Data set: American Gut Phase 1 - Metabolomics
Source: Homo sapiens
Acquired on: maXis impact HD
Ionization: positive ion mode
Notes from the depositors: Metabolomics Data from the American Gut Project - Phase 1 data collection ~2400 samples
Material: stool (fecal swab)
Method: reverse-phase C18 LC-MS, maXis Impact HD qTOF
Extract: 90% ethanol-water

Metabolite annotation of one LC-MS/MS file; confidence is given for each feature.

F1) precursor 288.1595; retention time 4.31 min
84.0741=4, 86.0981=5, 95.0849=12 C7H11+, 97.1055=4, 102.0913=9 C5H12NO+, 111.1171=8 C8H15+, 115.0550=9 C9H7+, 117.0698=5 C9H9+, 122.0348=8, 130.0427=5, 137.0594=19 C8H9O2+, 138.0646=7, 143.0493=4 C10H7O+, 143.0851=5 C11H11+, 145.0544=7, 149.1338=4, 151.1126=4 C10H15O+, 161.0611=5, 171.0428=10, 188.0473=11 C11H8O3+•, 203.0707=87 C12H11O3+ loss of C5H11N, 204.0775=9, 212.1087=4, 227.2071=7, 237.1872=4, 253.2208=10, 271.1072=4, 288.1606=100 C17H22NO3+ precursor
ID: C17H22NO3+; most likely C17H21NO3 as [M+H]+. No structure assigned.

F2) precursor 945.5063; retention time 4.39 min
175.1452=2, 195.1394=3, 215.1790=3, 229.1985=2, 247.1670=3, 321.2562=2, 339.2668=7, 340.2728=2, 357.2788=100 C24H37O2+, 358.2826=28, 359.2871=4, 375.2897=11 C24H39O3+, 376.2924=3, 473.2569=2, 749.5696=4, 767.5880=3, 847.5378=4, 848.5361=3, 865.5488=3
ID: The ion is C48H81O14S2+. Class: Steroids and steroid derivatives.
Structure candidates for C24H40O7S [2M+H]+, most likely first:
  Ursodeoxycholic acid 3-sulfate, CC(CCC(=O)O)C1CCC2C3C(O)CC4CC(OS(=O)(=O)O)CCC4(C)C3CCC12C, p=13%
  CC(CCC(=O)O)C1CCC2C3CCC4CC(OS(=O)(=O)O)CCC4(C)C3CC(O)C12C, p=12%
  deoxycholic acid 12-sulfate, CC(CCC(=O)O)C1CCC2C3CCC4CC(O)CCC4(C)C3CC(OS(=O)(=O)O)C12C, p=6%
  Chenodeoxycholic acid sulfate, CC(CCC(=O)O)C1CCC2C3C(OS(=O)(=O)O)CC4CC(O)CCC4(C)C3CCC12C, p=4%
  other, p=65%

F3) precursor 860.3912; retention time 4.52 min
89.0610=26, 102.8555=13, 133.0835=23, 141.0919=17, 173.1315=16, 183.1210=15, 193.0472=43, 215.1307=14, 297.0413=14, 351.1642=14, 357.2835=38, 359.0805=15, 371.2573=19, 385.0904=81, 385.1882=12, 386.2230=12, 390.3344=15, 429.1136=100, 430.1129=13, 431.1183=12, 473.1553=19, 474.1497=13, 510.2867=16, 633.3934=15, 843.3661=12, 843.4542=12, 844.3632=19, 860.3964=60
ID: No confident match or formula.

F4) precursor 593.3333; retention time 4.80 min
124.0761=7 C7H10NO+, 164.0694=4, 180.1020=77 C10H14NO2+, 181.1058=10, 303.1707=100 C17H23N2O3+, 304.1736=19, 343.1649=15 C19H23N2O4+, 344.1720=8, 468.2483=18 C26H34N3O5+, 469.2500=5, 593.3323=23
ID: C33H45N4O6+; most likely C33H44N4O6 as [M+H]+. No structure assigned. Class: Tetrapyrroles and derivatives.
Structure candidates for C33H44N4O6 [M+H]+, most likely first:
  Urobilinogen, CCC1=C(C)C(Cc2[nH]c(Cc3[nH]c(CC4NC(=O)C(C)=C4CC)c(C)c3CCC(=O)O)c(CCC(=O)O)c2C)NC1=O, p=47%
  CCC1=C(C)C(Cc2[nH]c(Cc3[nH]c(CC4NC(=O)C(CC)=C4C)c(C)c3CCC(=O)O)c(CCC(=O)O)c2C)NC1=O, p=14%
  other, p=39%

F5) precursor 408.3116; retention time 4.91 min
93.0685=2, 145.0993=4, 147.1180=5, 159.1166=5 C12H15+, 161.1324=5 C12H17+, 171.1378=100 C10H19O2+, 172.1404=9, 173.1317=2, 199.1502=5, 201.1623=5, 213.1655=3, 215.1808=8, 229.1606=2, 245.1587=3, 247.1685=3, 273.1862=3, 283.1737=2, 309.2568=9 C23H33+ loss of CH9NO4, 327.2704=11, 328.2724=5, 337.2523=11 C24H33O+ loss of H9NO3, 355.2627=25 C24H35O2+ loss of 2 H2O + NH3, 356.2678=6, 373.2724=44, 374.2780=10, 391.2851=45 C24H39O4+ loss of NH3, 392.2892=10, 393.2875=2
ID: C24H42NO4+; most likely C24H38O4 as [M+NH4]+. No structure assigned. Class: Steroids and steroid derivatives.
Structure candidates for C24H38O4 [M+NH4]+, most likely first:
  3a,7k-chenodeoxy-cholic-acid, CC(CCC(=O)O)C1CCC2C3C(=O)CC4CC(O)CCC4(C)C3CCC12C, p=8%
  12-Ketolithocholic acid, CC(CCC(=O)O)C1CCC2C3CCC4CC(O)CCC4(C)C3CC(=O)C12C, p=7%
  other, p=85%

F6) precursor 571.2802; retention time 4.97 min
135.0438=5 C8H7O2+, 171.0444=3, 201.0544=42 C12H9O3+, 202.0591=4, 286.1438=100 C17H20NO3+, 287.1473=18, 288.1508=3
ID: The ion is C34H39N2O6+. Class: Benzodioxoles.

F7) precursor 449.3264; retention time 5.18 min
83.0827=10, 109.1061=10, 143.1053=11, 145.1025=11, 147.1170=13 C11H15+, 149.1313=11, 155.0868=13, 159.1171=14 C12H15+, 195.1133=23, 219.1739=10 C15H23O+, 252.1857=12, 253.1852=11, 254.2049=11, 273.2219=19 C19H29O+, 287.2074=15, 353.2713=11, 378.2921=10 C27H38O+•, 395.2938=87 C27H39O2+ loss of 3 H2O, 396.3018=27 C27H40O2+•, 413.3065=100 C27H41O3+ loss of 2 H2O, 414.3065=31, 415.3179=11, 423.1776=13, 431.1087=12, 431.3145=34 C27H43O4+ loss of H2O, 432.3210=18, 444.1500=15, 449.3213=15 C27H45O5+ precursor
ID: The ion is C27H45O5+.

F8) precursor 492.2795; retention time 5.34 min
81.0692=11 C6H9+, 93.0723=15, 105.0720=11, 107.0841=19, 109.1040=10, 117.0689=10, 119.0850=26 C9H11+, 121.1040=13, 133.1009=20 C10H13+, 147.1168=19 C11H15+, 159.1170=10 C12H15+, 175.1475=100 C13H19+, 176.1559=9, 233.1919=16, 235.1700=34 C15H23O2+, 293.2118=23 C18H29O3+, 295.1901=21 C17H27O4+, 296.1937=10, 311.2541=11, 313.1973=10, 353.2325=14 C20H33O5+, 355.2133=42 C22H29NO3+•, 375.2163=14 C22H31O5+, 413.2547=26 C22H37O7+ loss of CH5NO3, 414.2784=14, 415.2331=56 C21H35O8+ loss of C2H7NO2, 416.2305=10, 435.2365=17
ID: The ion is C23H42NO10+.

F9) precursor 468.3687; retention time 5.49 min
93.0683=7, 99.0454=6, 109.1002=6, 119.0838=6, 131.0870=6, 145.1002=15, 159.1164=12 C12H15+, 171.1136=7, 171.1366=7, 198.1451=8, 209.1302=7, 213.1671=12, 227.1784=8, 239.1765=11, 249.1880=7, 285.2163=8, 296.2530=7, 379.3074=7, 397.3118=100 C27H41O2+ loss of H9NO3, 398.3132=27, 399.3015=7, 413.3064=22, 414.3068=10, 415.3205=52 C27H43O3+ loss of 2 H2O + NH3, 416.2935=6, 416.3218=10, 466.3563=7, 468.3622=40
ID: The ion is C27H50NO5+. Class: Steroids and steroid derivatives.

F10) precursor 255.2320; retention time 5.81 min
81.0696=21 C6H9+, 83.0853=67 C6H11+, 85.1009=21 C6H13+, 93.0728=12, 96.0882=14, 97.0652=33 C6H9O+, 97.0992=40, 101.0608=12, 107.0895=25, 109.1008=29 C8H13+, 111.0819=14, 121.1014=41 C9H13+, 125.0970=38 C8H13O+, 126.1038=15, 127.1115=14 C8H15O+, 129.0864=13, 135.1168=40 C10H15+, 139.1118=44 C9H15O+, 149.1302=56, 150.1345=13, 153.1286=22, 157.1232=25 C9H17O2+ loss of C7H14, 167.1424=33 C11H19O+ loss of C5H12O, 177.1665=34, 213.2188=15, 219.2108=100 C16H27+ loss of 2 H2O, 237.2196=61, 255.2350=16 C16H31O2+ precursor
ID: The ion is C16H31O2+.

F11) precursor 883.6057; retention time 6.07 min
453.2978=100 C27H42NaO4+, 454.3013=32, 455.3095=8, 881.4112=12, 881.5477=3
ID: C54H84NaO8+; most likely C27H42O4 as [2M+Na]+. No structure assigned. Class: Steroids and steroid derivatives. This ion alone may not settle the call.

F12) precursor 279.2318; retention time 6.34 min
81.0696=15 C6H9+, 83.0481=5, 85.0668=3, 93.0685=3, 95.0859=15 C7H11+, 97.0634=7, 99.0807=13 C6H11O+, 105.0691=3 C8H9+, 109.1001=12, 119.0848=5 C9H11+, 121.1018=5 C9H13+, 123.1162=8 C9H15+, 133.1020=4 C10H13+, 135.1144=3, 137.1329=6 C10H17+, 139.1115=14 C9H15O+, 147.1173=6 C11H15+, 149.1316=5 C11H17+, 151.1479=4 C11H19+, 165.1326=3, 173.1323=4, 181.1211=5, 187.1353=3, 195.1382=5 C12H19O2+ loss of C6H12, 233.2245=3, 251.2400=5, 261.2188=7, 279.2308=100 C18H31O2+ precursor
ID: The ion is C18H31O2+.

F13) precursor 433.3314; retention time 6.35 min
113.0594=3 C6H9O2+, 121.1013=2, 131.0855=1, 133.1002=2, 135.1186=2, 143.1080=1, 145.1010=3 C11H13+, 147.1167=7 C11H15+, 159.1166=4 C12H15+, 161.1324=9 C12H17+, 162.1350=1, 173.1331=4 C13H17+, 185.1334=1, 187.1482=1, 199.1494=2, 227.1986=1, 255.2109=47 C19H27+, 256.2146=9, 257.2155=1, 273.2213=52 C19H29O+, 274.2251=11, 285.2589=1, 357.2791=6 C24H37O2+ loss of C3H8O2, 397.3123=3, 415.3209=34 C27H43O3+ loss of H2O, 416.3247=10, 417.3272=1, 433.3315=100 C27H45O4+ precursor
ID: The ion is C27H45O4+.

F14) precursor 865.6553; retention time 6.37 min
255.2117=26 C19H27+, 256.2141=4, 273.2206=30 C19H29O+, 274.2246=7, 357.2815=4, 415.3203=18 C27H43O3+, 416.3249=6, 433.3317=100 C27H45O4+, 434.3339=27, 435.3378=5
ID: The ion is C54H89O8+.

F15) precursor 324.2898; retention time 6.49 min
79.0543=3 C6H7+, 81.0703=11 C6H9+, 83.0853=3 C6H11+, 93.0705=2 C7H9+, 95.0861=11 C7H11+, 97.1012=3 C7H13+, 107.0865=3 C8H11+, 109.1008=8 C8H13+, 119.0859=2 C9H11+, 121.1012=3 C9H13+, 123.1183=3, 125.0975=2, 133.0996=2, 135.1171=4 C10H15+, 149.1331=2 C11H17+, 161.1331=2 C12H17+, 163.1469=3, 177.1634=2 C13H21+, 245.2293=4, 247.2446=3, 263.2380=6 C18H31O+ loss of C2H7NO, 265.2543=6, 283.2625=8 C18H35O2+ loss of C2H3N, 284.2686=2, 306.2785=10 C20H36NO+ loss of H2O, 307.2650=7, 308.2634=2, 324.2894=100 C20H38NO2+ precursor
ID: The ion is C20H38NO2+.

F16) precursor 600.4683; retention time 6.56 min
87.0439=8 C4H7O2+, 89.0598=36 C4H9O2+, 97.0991=4, 111.1146=10, 117.0716=6, 117.0923=9, 133.0860=30 C6H13O3+, 134.0870=4, 161.1233=5, 169.1952=6 C12H25+, 177.1112=27, 178.1161=5, 193.1245=5, 221.1409=6 C13H19NO2+•, 227.2060=9, 257.2472=4 C16H33O2+, 264.0886=4, 299.2645=4, 300.1964=4 C19H26NO2+, 355.2284=5, 362.1977=4, 495.3713=4, 497.3212=4, 583.4436=30 C30H63O10+ loss of NH3, 584.4379=12 C29H62NO10+ loss of CH4, 585.4338=4, 597.3489=4, 600.4709=100 C30H66NO10+ precursor
ID: The ion is C30H66NO10+. Class: Organooxygen compounds.

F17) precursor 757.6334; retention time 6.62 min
89.0592=3, 121.1020=4 C9H13+, 133.0967=4, 141.1273=6 C9H17O+, 149.1312=3, 163.1470=4, 175.1501=4, 189.1651=3, 203.1784=5, 215.1828=4, 217.1937=4, 219.1734=4, 221.1913=6, 227.2009=8 C14H27O2+, 245.2251=3, 247.2063=4 C17H27O+, 253.2524=3, 263.2382=6, 275.2373=3, 281.2504=8, 299.2584=100 C18H35O3+, 300.2604=20, 325.2726=6, 423.3645=19, 424.3672=6, 441.3740=32 C30H49O2+, 442.3776=10, 754.4056=3
ID: The ion is C48H85O6+.

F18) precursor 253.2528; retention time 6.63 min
81.0702=23 C6H9+, 82.0756=4, 83.0853=5 C6H11+, 95.0854=15 C7H11+, 97.1014=8 C7H13+, 109.1006=9 C8H13+, 111.1168=5 C8H15+, 123.1166=17 C9H15+, 124.1236=2, 125.1350=3, 137.1322=3 C10H17+, 138.1333=2, 141.1277=75 C9H17O+, 142.1329=4, 151.1489=3, 153.1653=2, 169.1587=4 C11H21O+ loss of C6H12, 170.1602=3, 179.1781=2, 183.1767=3, 235.2396=9, 236.2477=2, 253.2526=100 C17H33O+ precursor
ID: The ion is C17H33O+.

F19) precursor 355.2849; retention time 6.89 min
81.0694=17 C6H9+, 83.0865=7 C6H11+, 95.0857=35 C7H11+, 97.1009=11 C7H13+, 109.1021=16 C8H13+, 121.1013=12 C9H13+, 123.1159=13, 133.1018=8 C10H13+, 135.1183=7, 137.1316=12 C10H17+, 141.1282=7 C9H17O+, 149.1342=7, 151.1492=10, 161.1319=13 C12H17+, 163.1517=7, 165.1645=12 C12H21+, 175.1456=10, 177.1669=5, 179.1790=5 C13H23+, 189.1606=8, 245.2269=43 C18H29+, 246.2287=11, 263.2362=100 C18H31O+ loss of C3H8O3, 264.2410=18, 337.2742=34 C21H37O3+ loss of H2O, 338.2771=9, 353.2287=5, 355.2823=19 C21H39O4+ precursor
ID: Lipid MG 18:2 (C21H38O4, [M+H]+), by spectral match. Class: monoacylglycerol.

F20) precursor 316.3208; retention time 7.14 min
80.0599=5, 83.0482=5, 131.0863=6, 136.0739=7, 151.1144=9, 159.1164=6, 185.1886=5, 204.1299=4, 229.0456=7, 254.2852=10 C17H36N+ loss of C2H6O2, 255.2312=5, 261.2635=6, 261.9273=6, 268.3009=46 C18H38N+ loss of CH4O2, 269.2960=5, 270.1990=6, 280.3007=28 C19H38N+ loss of 2 H2O, 284.2876=6, 296.2968=21, 298.3109=57 C19H40NO+ loss of H2O, 299.3107=25, 314.3028=23, 316.3199=100 C19H42NO2+ precursor
ID: The ion is C19H42NO2+.

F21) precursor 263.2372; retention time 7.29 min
79.0562=8, 81.0715=12, 83.0846=10 C6H11+, 85.0641=5 C5H9O+, 93.0710=6, 95.0851=20 C7H11+, 107.0860=16 C8H11+, 109.1024=15, 114.0988=6, 117.0716=8, 119.0851=20 C9H11+, 121.1014=15 C9H13+, 123.1153=8, 133.0995=7, 135.1185=16, 147.1178=6 C11H15+, 149.1341=10, 161.1339=6, 163.1442=7, 175.1404=7, 177.1684=6, 179.1761=10, 180.1876=8, 219.2098=8 C16H27+ loss of C2H4O, 245.2265=49 C18H29+ loss of H2O, 246.2341=5 C18H30+•, 247.2411=10, 263.2375=100 C18H31O+ precursor
ID: The ion is C18H31O+. May be an in-source fragment.

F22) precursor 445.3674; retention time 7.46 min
80.0585=10, 81.0725=11, 95.0854=13 C7H11+, 111.1165=10 C8H15+, 123.1165=17 C9H15+, 127.1162=10, 136.1173=9, 137.1360=15, 139.0755=15 C8H11O2+, 151.1117=9 C10H15O+, 161.1392=12, 165.0916=88 C10H13O2+, 166.0918=33, 170.1112=12, 178.0935=11, 189.0922=14, 191.1045=14, 205.1291=27, 205.1906=10, 222.1601=12, 227.1983=10, 232.1430=9, 247.2529=11, 261.1803=13, 283.2627=32 C18H35O2+, 377.1112=10, 427.3574=100 C29H47O2+ loss of H2O, 428.3663=19 C29H48O2+•
ID: The ion is C29H49O3+.
